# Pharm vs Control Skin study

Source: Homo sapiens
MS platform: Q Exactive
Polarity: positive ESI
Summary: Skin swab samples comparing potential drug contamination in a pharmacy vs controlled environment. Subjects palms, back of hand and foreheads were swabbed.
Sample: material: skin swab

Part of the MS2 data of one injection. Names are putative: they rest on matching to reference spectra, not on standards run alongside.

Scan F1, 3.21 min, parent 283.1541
{55.055, 1243} "C4H7+"
{71.049, 1256} "C4H7O+"
{81.070, 831} "C6H9+"
{83.049, 884} "C5H7O+"
{93.070, 1752} "C7H9+"
{95.049, 970} "C6H7O+"
{95.086, 2034} "C7H11+"
{97.065, 843} "C6H9O+"
{99.044, 8491} "C5H7O2+"
{101.060, 5454} "C5H9O2+"
{107.086, 1385} "C8H11+"
{109.065, 1400} "C7H9O+"
{119.086, 1038} "C9H11+"
{121.102, 978} "C9H13+"
{123.080, 1157} "C8H11O+"
{125.060, 908} "C7H9O2+"
{129.055, 1197} "C6H9O3+"
{135.117, 3115} "C10H15+"
{137.096, 2803} "C9H13O+"
{139.075, 1072} "C8H11O2+"
{145.102, 2539} "C11H13+"
{147.081, 821} "C10H11O+"
{155.107, 832} "C9H15O2+"
{163.112, 4604} "C11H15O+"
{165.091, 2095} "C10H13O2+"
{167.107, 984} "C10H15O2+"
{181.123, 911} "C11H17O2+"
{183.102, 3999} "C10H15O3+"
{187.112, 1718} "C13H15O+"
{205.122, 5786} "C13H17O2+"
{223.133, 8110} "C13H19O3+"
{227.128, 4109} "C12H19O4+"
{229.122, 817} "C15H17O2+"
{247.133, 6113} "C15H19O3+"
{265.144, 10000} "C15H21O4+"
{283.154, 2585} "precursor"
Annotation?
Composition C15H23O5+; not identified further.

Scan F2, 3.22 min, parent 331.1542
{91.054, 1052} "C7H7+"
{95.049, 453} "C6H7O+"
{109.065, 390}
{119.049, 822} "C8H7O+"
{129.070, 574} "C10H9+"
{135.081, 521} "C9H11O+"
{137.060, 5469} "C8H9O2+"
{149.060, 1307} "C9H9O2+"
{151.076, 10000} "C9H11O2+"
{157.065, 950} "C11H9O+"
{161.060, 617} "C10H9O2+"
{163.075, 2081} "C10H11O2+"
{167.086, 537} "C13H11+"
{174.068, 424}
{183.081, 395}
{189.091, 3337} "C12H13O2+"
{195.081, 1294} "C14H11O+"
{207.102, 706} "C12H15O3+"
{209.097, 442} "C15H13O+"
{211.075, 380}
{221.060, 542}
{221.097, 596} "C16H13O+"
{223.076, 1017}
{225.091, 617} "C15H13O2+"
{227.107, 3577} "C15H15O2+"
{238.063, 389}
{249.091, 558} "C17H13O2+"
{253.086, 1306} "C16H13O3+"
{253.122, 1411} "C17H17O2+"
{255.102, 3320} "C16H15O3+"
{267.101, 593}
{281.117, 458} "C18H17O3+"
{285.112, 1729} "C17H17O4+"
{287.128, 3374} "C17H19O4+"
{313.143, 906} "C19H21O4+"
{331.153, 890} "precursor"
Annotation?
Composition C19H23O5+; not identified further.

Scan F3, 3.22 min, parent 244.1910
{55.055, 375}
{62.061, 964}
{63.960, 383}
{66.982, 438}
{71.049, 3118} "C4H7O+"
{72.045, 569}
{81.070, 587} "C6H9+"
{85.065, 769} "C5H9O+"
{88.869, 462}
{90.055, 2025}
{93.070, 518} "C7H9+"
{95.086, 2136} "C7H11+"
{105.070, 1285} "C8H9+"
{107.086, 758} "C8H11+"
{109.101, 1776} "C8H13+"
{110.946, 418}
{119.086, 5513} "C9H11+"
{121.101, 1411} "C9H13+"
{123.081, 616} "C8H11O+"
{123.117, 706} "C9H15+"
{131.086, 1124} "C10H11+"
{133.101, 3281} "C10H13+"
{137.096, 742}
{149.096, 964} "C10H13O+"
{149.132, 825} "C11H17+"
{151.112, 3018} "C10H15O+"
{155.107, 662} "C9H15O2+"
{156.139, 508} "C9H18NO+"
{167.143, 947} "C11H19O+"
{173.133, 4590} "C13H17+"
{183.876, 515}
{191.144, 2460} "C13H19O+"
{209.154, 10000} "C13H21O2+"
Best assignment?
Composition C13H26NO3+; not identified further.

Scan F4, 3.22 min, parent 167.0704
{55.055, 200} "C4H7+"
{57.034, 287} "C3H5O+"
{67.055, 402} "C5H7+"
{71.050, 201} "C4H7O+"
{78.047, 202}
{79.054, 1187} "C6H7+"
{81.070, 903} "C6H9+"
{83.049, 200} "C5H7O+"
{84.960, 1412}
{85.065, 1257} "C5H9O+"
{91.054, 453} "C7H7+"
{93.070, 1202} "C7H9+"
{95.049, 418} "C6H7O+"
{95.086, 746} "C7H11+"
{97.065, 323} "C6H9O+"
{102.970, 232}
{105.070, 367} "C8H9+"
{107.050, 265} "C7H7O+"
{107.086, 2468}
{109.065, 1367} "C7H9O+"
{109.101, 207}
{121.065, 593} "C8H9O+"
{121.101, 1415}
{123.044, 701} "C7H7O2+"
{123.081, 591} "C8H11O+"
{124.052, 406} "C7H8O2+•"
{125.060, 364} "C7H9O2+"
{125.096, 563}
{131.086, 603}
{135.044, 427} "C8H7O2+"
{139.075, 230} "C8H11O2+"
{139.112, 296}
{149.060, 415} "C9H9O2+"
{149.096, 1226}
{152.047, 305} "C8H8O3+•"
{167.070, 10000} "precursor"
Annotation?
Composition C9H11O3+; not identified further. May be an in-source fragment.

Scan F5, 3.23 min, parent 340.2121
{57.034, 2194} "C3H5O+"
{67.055, 1499} "C5H7+"
{76.040, 6035} "C2H6NO2+"
{81.070, 2208} "C6H9+"
{91.054, 905} "C7H7+"
{93.070, 3997} "C7H9+"
{95.086, 7441} "C7H11+"
{97.101, 1604} "C7H13+"
{99.081, 1355} "C6H11O+"
{105.070, 1088} "C8H9+"
{107.086, 2382} "C8H11+"
{109.065, 1598} "C7H9O+"
{119.086, 1230} "C9H11+"
{121.065, 925} "C8H9O+"
{123.081, 3235} "C8H11O+"
{125.096, 3052} "C8H13O+"
{131.086, 1650} "C10H11+"
{135.080, 1219} "C9H11O+"
{147.117, 1162} "C11H15+"
{151.075, 5220} "C9H11O2+"
{171.102, 1583} "C9H15O3+"
{173.133, 5420} "C13H17+"
{175.113, 936} "C12H15O+"
{180.102, 1099} "C10H14NO2+"
{182.118, 1475} "C10H16NO2+"
{189.113, 3940} "C9H17O4+"
{191.143, 3484} "C13H19O+"
{198.113, 2556} "C10H16NO3+"
{226.108, 1313} "C11H16NO4+"
{228.124, 1237} "C11H18NO4+"
{229.159, 1675} "C16H21O+"
{247.170, 10000} "C16H23O2+"
{248.165, 1316} "C15H22NO2+"
{265.181, 3152} "C16H25O3+"
{266.176, 1582} "C15H24NO3+"
{322.202, 1652} "C18H28NO4+"
Which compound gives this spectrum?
Composition C18H30NO5+; not identified further. Likely class: Carboxylic acids and derivatives.

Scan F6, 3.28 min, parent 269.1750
{67.055, 787} "C5H7+"
{69.034, 1261} "C4H5O+"
{71.049, 946} "C4H7O+"
{81.070, 1201} "C6H9+"
{85.065, 920} "C5H9O+"
{93.070, 1192} "C7H9+"
{95.049, 837} "C6H7O+"
{95.086, 1227} "C7H11+"
{99.044, 869} "C5H7O2+"
{105.070, 748} "C8H9+"
{107.086, 1148} "C8H11+"
{109.065, 997} "C7H9O+"
{109.101, 861} "C8H13+"
{119.086, 1639} "C9H11+"
{121.101, 1122} "C9H13+"
{123.081, 4121} "C8H11O+"
{123.117, 705} "C9H15+"
{125.096, 922} "C8H13O+"
{127.075, 1144} "C7H11O2+"
{127.112, 2375} "C8H15O+"
{133.102, 1077} "C10H13+"
{137.096, 1835} "C9H13O+"
{139.112, 820} "C9H15O+"
{145.101, 1417} "C11H13+"
{147.081, 1133} "C10H11O+"
{151.112, 646} "C10H15O+"
{155.107, 1196} "C9H15O2+"
{163.112, 1223} "C11H15O+"
{165.091, 1724} "C10H13O2+"
{175.112, 1162} "C12H15O+"
{183.102, 10000} "C10H15O3+"
{187.148, 768} "C14H19+"
{223.133, 632} "C13H19O3+"
{233.154, 4229} "C15H21O2+"
{251.164, 1896} "C15H23O3+"
{269.175, 1338} "precursor"
What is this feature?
Composition C15H25O4+; not identified further.

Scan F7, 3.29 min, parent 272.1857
{76.040, 1331}
{81.070, 781} "C6H9+"
{83.049, 1554} "C5H7O+"
{90.089, 721}
{93.070, 687} "C7H9+"
{95.086, 1166} "C7H11+"
{97.064, 669} "C6H9O+"
{99.044, 1119} "C5H7O2+"
{99.080, 1108} "C6H11O+"
{107.086, 588} "C8H11+"
{109.065, 847} "C7H9O+"
{109.101, 1223} "C8H13+"
{127.075, 10000} "C7H11O2+"
{134.104, 1002}
{142.934, 695}
{153.091, 786} "C9H13O2+"
{161.133, 747} "C12H17+"
{166.073, 1040}
{184.084, 978}
{212.077, 941}
{237.149, 2812} "C14H21O3+"
Identity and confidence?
Composition C14H26NO4+; not identified further.

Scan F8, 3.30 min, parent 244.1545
{55.055, 221}
{67.055, 605} "C5H7+"
{69.034, 204}
{71.049, 240}
{85.028, 699} "C4H5O2+"
{90.055, 1295} "C3H8NO2+"
{91.054, 339}
{93.070, 877} "C7H9+"
{95.050, 204}
{95.086, 3733} "C7H11+"
{101.060, 240}
{109.101, 1602} "C8H13+"
{113.060, 517} "C6H9O2+"
{119.086, 1628} "C9H11+"
{137.096, 2595} "C9H13O+"
{155.107, 10000} "C9H15O2+"
Identity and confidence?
Composition C12H22NO4+; not identified further.

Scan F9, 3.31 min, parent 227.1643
{71.050, 1506} "C4H7O+"
{81.070, 1412} "C6H9+"
{83.049, 4807} "C5H7O+"
{93.070, 1450} "C7H9+"
{95.049, 2737} "C6H7O+"
{95.086, 1230} "C7H11+"
{97.065, 1066} "C6H9O+"
{99.044, 2590} "C5H7O2+"
{99.081, 1736} "C6H11O+"
{107.086, 2239} "C8H11+"
{109.065, 2001} "C7H9O+"
{109.101, 4060} "C8H13+"
{111.081, 894} "C7H11O+"
{121.101, 1678} "C9H13+"
{123.081, 3540} "C8H11O+"
{125.096, 1482} "C8H13O+"
{127.076, 10000} "C7H11O2+"
{127.112, 1210} "C8H15O+"
{133.101, 1938} "C10H13+"
{135.081, 1075}
{135.117, 958} "C10H15+"
{145.101, 939} "C11H13+"
{149.096, 1289} "C10H13O+"
{149.133, 1063} "C11H17+"
{151.112, 1780} "C10H15O+"
{153.091, 1604} "C9H13O2+"
{163.112, 1641} "C11H15O+"
{167.070, 1973}
{167.107, 1982} "C10H15O2+"
{173.133, 1169} "C13H17+"
{181.049, 1843}
{181.122, 1027} "C11H17O2+"
{191.143, 1478} "C13H19O+"
{209.117, 1171}
{209.154, 2013} "C13H21O2+"
{210.186, 1449}
Which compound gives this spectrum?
C13H23O3+; most likely C13H22O3 as [M+H]+. No structure assigned.

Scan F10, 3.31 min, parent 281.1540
{99.044, 323}
{107.049, 10000} "C7H7O+"
{121.065, 669} "C8H9O+"
{133.065, 6069} "C9H9O+"
{135.080, 207}
{145.065, 468} "C10H9O+"
{147.081, 3582} "C10H11O+"
{159.081, 255}
{161.096, 1656} "C11H13O+"
{181.050, 472}
{187.112, 3499} "C13H15O+"
{263.127, 380}
{281.154, 647} "precursor"
What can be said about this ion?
Composition C19H21O2+; not identified further.

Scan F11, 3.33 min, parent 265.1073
{71.050, 1338} "C4H7O+"
{81.070, 1108} "C6H9+"
{85.065, 3176} "C5H9O+"
{93.070, 2986} "C7H9+"
{95.086, 1578} "C7H11+"
{99.044, 1925} "C5H7O2+"
{105.070, 1396} "C8H9+"
{107.086, 1962} "C8H11+"
{109.065, 1121} "C7H9O+"
{111.044, 1255} "C6H7O2+"
{111.080, 1080} "C7H11O+"
{117.070, 1993} "C9H9+"
{121.065, 1448} "C8H9O+"
{123.081, 1650} "C8H11O+"
{137.096, 2057} "C9H13O+"
{145.065, 4338} "C10H9O+"
{149.060, 1072} "C9H9O2+"
{149.097, 1610} "C10H13O+"
{151.076, 1628} "C9H11O2+"
{157.065, 1182} "C11H9O+"
{159.081, 1675} "C11H11O+"
{161.097, 1398} "C11H13O+"
{165.055, 2842} "C9H9O3+"
{165.091, 7612} "C10H13O2+"
{166.099, 1671} "C10H14O2+•"
{173.060, 10000} "C11H9O2+"
{175.076, 1580} "C11H11O2+"
{176.084, 2432} "C11H12O2+•"
{180.079, 3088} "C10H12O3+•"
{187.113, 1460} "C13H15O+"
{190.063, 2632} "C11H10O3+•"
{194.094, 2120} "C11H14O3+•"
{205.086, 5430} "C12H13O3+"
{208.073, 1311} "C11H12O4+•"
{217.087, 3984} "C13H13O3+"
{247.134, 2448}
Identity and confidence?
Composition C14H17O5+; not identified further.

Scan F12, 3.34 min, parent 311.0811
{68.050, 272}
{71.049, 465}
{92.050, 1355} "C6H6N+"
{93.070, 295}
{95.086, 296}
{99.044, 458}
{99.081, 417}
{105.070, 357}
{107.085, 688}
{108.044, 3076} "C6H6NO+"
{109.101, 310}
{119.085, 293}
{123.080, 480}
{125.096, 579}
{127.075, 274}
{127.112, 475}
{133.101, 327}
{137.096, 260}
{147.117, 388}
{149.097, 263}
{154.061, 258} "C6H8N3O2+"
{155.069, 572}
{155.107, 392}
{156.012, 6460} "C6H6NO2S+"
{156.077, 7583} "C6H10N3O2+"
{165.128, 420}
{175.148, 462}
{189.128, 295}
{193.159, 475}
{218.023, 980} "C6H8N3O4S+"
{236.034, 270}
{245.103, 1749} "C12H13N4O2+"
{257.191, 257}
{275.200, 425}
{293.212, 390}
{311.081, 10000} "precursor"
What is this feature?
C12H14N4O4S, [M+H]+: Sulfadimethoxine or an isomer (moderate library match). COc1cc(NS(=O)(=O)c2ccc(N)cc2)nc(OC)n1 Could also be Sulfadoxine (COc1ncnc(NS(=O)(=O)c2ccc(N)cc2)c1OC). Class: Benzenoids / Benzene and substituted derivatives.

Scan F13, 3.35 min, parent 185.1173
{55.018, 299}
{55.055, 3206} "C4H7+"
{57.034, 584} "C3H5O+"
{57.070, 541} "C4H9+"
{59.050, 266}
{67.055, 1704} "C5H7+"
{69.034, 415} "C4H5O+"
{69.070, 10000} "C5H9+"
{71.050, 355}
{73.065, 401} "C4H9O+"
{79.054, 3015} "C6H7+"
{81.070, 5894} "C6H9+"
{83.049, 1675} "C5H7O+"
{83.086, 236}
{85.065, 401} "C5H9O+"
{91.054, 385}
{93.070, 6748} "C7H9+"
{95.086, 3364} "C7H11+"
{97.065, 3120} "C6H9O+"
{97.101, 4744} "C7H13+"
{101.060, 332}
{107.086, 1095} "C8H11+"
{109.065, 299}
{111.080, 376}
{111.117, 1270} "C8H15+"
{121.101, 7617} "C9H13+"
{125.060, 559} "C7H9O2+"
{125.096, 271}
{131.085, 618} "C10H11+"
{139.112, 3010} "C9H15O+"
{149.096, 641} "C10H13O+"
{153.055, 374}
{167.107, 260}
Best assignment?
C10H17O3+; most likely C10H16O3 as [M+H]+. No structure assigned.
Chance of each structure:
Sebacic acid, O=C(O)CCCCCCCCC(=O)O as [M+H-H2O]+, p=0.18
oxacycloundecane-2,11-dione, O=C1CCCCCCCCC(=O)O1 as [M+H]+, p=0.03
other, p=0.79

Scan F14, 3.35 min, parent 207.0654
{69.034, 410} "C4H5O+"
{91.054, 1428} "C7H7+"
{93.070, 870} "C7H9+"
{95.050, 522} "C6H7O+"
{95.086, 451}
{105.070, 515} "C8H9+"
{107.049, 435} "C7H7O+"
{107.086, 462} "C8H11+"
{109.028, 741} "C6H5O2+"
{109.065, 482} "C7H9O+"
{119.049, 2952} "C8H7O+"
{119.086, 524} "C9H11+"
{121.065, 620} "C8H9O+"
{123.044, 691} "C7H7O2+"
{123.081, 779} "C8H11O+"
{123.117, 491}
{133.065, 696} "C9H9O+"
{133.101, 553}
{136.052, 1285} "C8H8O2+•"
{137.096, 551}
{147.044, 3247} "C9H7O2+"
{147.117, 613}
{149.023, 486} "C8H5O3+"
{149.060, 651} "C9H9O2+"
{149.096, 1404}
{151.075, 2247} "C9H11O2+"
{161.060, 415} "C10H9O2+"
{161.097, 851}
{164.047, 3318} "C9H8O3+•"
{174.032, 425} "C10H6O3+•"
{177.055, 461} "C10H9O3+"
{179.070, 3989} "C10H11O3+"
{189.092, 411}
{189.127, 513}
{192.042, 1427} "C10H8O4+•"
{207.065, 10000} "precursor"
Which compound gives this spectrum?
Composition C11H11O4+; not identified further.

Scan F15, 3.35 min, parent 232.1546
{81.070, 282}
{83.911, 203}
{95.086, 548} "C7H11+"
{105.070, 822} "C8H9+"
{120.994, 208}
{123.080, 4119} "C8H11O+"
{133.065, 471} "C9H9O+"
{141.091, 294}
{151.075, 10000} "C9H11O2+"
{169.086, 764} "C9H13O3+"
{187.097, 385}
{194.045, 219}
{197.117, 3179} "C11H17O3+"
{215.128, 901} "C11H19O4+"
Best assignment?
Composition C11H22NO4+; not identified further.

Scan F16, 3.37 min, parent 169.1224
{55.055, 2114} "C4H7+"
{57.070, 353}
{59.050, 1439} "C3H7O+"
{65.039, 376}
{67.055, 2539} "C5H7+"
{69.070, 244}
{71.049, 1598} "C4H7O+"
{79.054, 512} "C6H7+"
{81.070, 10000} "C6H9+"
{83.049, 438} "C5H7O+"
{83.086, 3384} "C6H11+"
{85.065, 457} "C5H9O+"
{91.054, 697} "C7H7+"
{93.033, 359}
{93.070, 2372} "C7H9+"
{95.049, 272}
{95.086, 1460} "C7H11+"
{97.101, 397}
{105.070, 1479} "C8H9+"
{107.086, 458} "C8H11+"
{109.029, 370}
{109.065, 1536} "C7H9O+"
{109.101, 1001} "C8H13+"
{111.044, 2019} "C6H7O2+"
{111.081, 745} "C7H11O+"
{123.081, 1237} "C8H11O+"
{123.117, 4480} "C9H15+"
{125.060, 941} "C7H9O2+"
{125.108, 297}
{126.031, 244}
{127.075, 556} "C7H11O2+"
{133.101, 1375} "C10H13+"
{141.055, 978}
{151.075, 317}
{151.112, 253}
{169.122, 249} "precursor"
What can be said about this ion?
Composition C10H17O2+; not identified further.

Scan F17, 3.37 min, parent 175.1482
{55.055, 718} "C4H7+"
{56.965, 268}
{59.050, 246}
{63.021, 232}
{69.070, 753} "C5H9+"
{81.070, 1320} "C6H9+"
{83.086, 783} "C6H11+"
{91.054, 599} "C7H7+"
{93.070, 397} "C7H9+"
{95.086, 850} "C7H11+"
{97.065, 341}
{97.101, 352} "C7H13+"
{105.070, 1766} "C8H9+"
{119.086, 5757} "C9H11+"
{132.043, 273}
{133.101, 6523} "C10H13+"
{147.117, 695} "C11H15+"
{157.102, 324}
{175.148, 10000} "precursor"
Which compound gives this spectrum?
Composition C13H19+; not identified further.

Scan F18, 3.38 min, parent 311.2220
{69.034, 2460} "C4H5O+"
{71.049, 3657} "C4H7O+"
{81.070, 3240} "C6H9+"
{85.065, 3794} "C5H9O+"
{93.070, 2435} "C7H9+"
{95.086, 3259} "C7H11+"
{99.044, 3787} "C5H7O2+"
{99.080, 2881} "C6H11O+"
{105.070, 2720} "C8H9+"
{107.085, 4229} "C8H11+"
{109.065, 2383} "C7H9O+"
{119.085, 2693} "C9H11+"
{121.101, 1913} "C9H13+"
{123.081, 10000} "C8H11O+"
{125.096, 9644} "C8H13O+"
{127.112, 8105} "C8H15O+"
{133.101, 2069} "C10H13+"
{135.081, 2081} "C9H11O+"
{137.096, 1902} "C9H13O+"
{147.117, 2218} "C11H15+"
{149.097, 3928} "C10H13O+"
{155.106, 5776} "C9H15O2+"
{156.012, 3269}
{156.077, 3877}
{159.117, 2010} "C12H15+"
{165.127, 4678} "C11H17O+"
{171.118, 2042} "C13H15+"
{175.148, 1908} "C13H19+"
{177.128, 1906} "C12H17O+"
{189.127, 7583}
{193.158, 2817} "C13H21O+"
{211.170, 2133} "C13H23O2+"
{225.112, 2183} "C12H17O4+"
{257.191, 2864} "C18H25O+"
{275.201, 5444} "C18H27O2+"
{293.211, 2878} "C18H29O3+"
What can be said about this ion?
Composition C18H31O4+; not identified further.
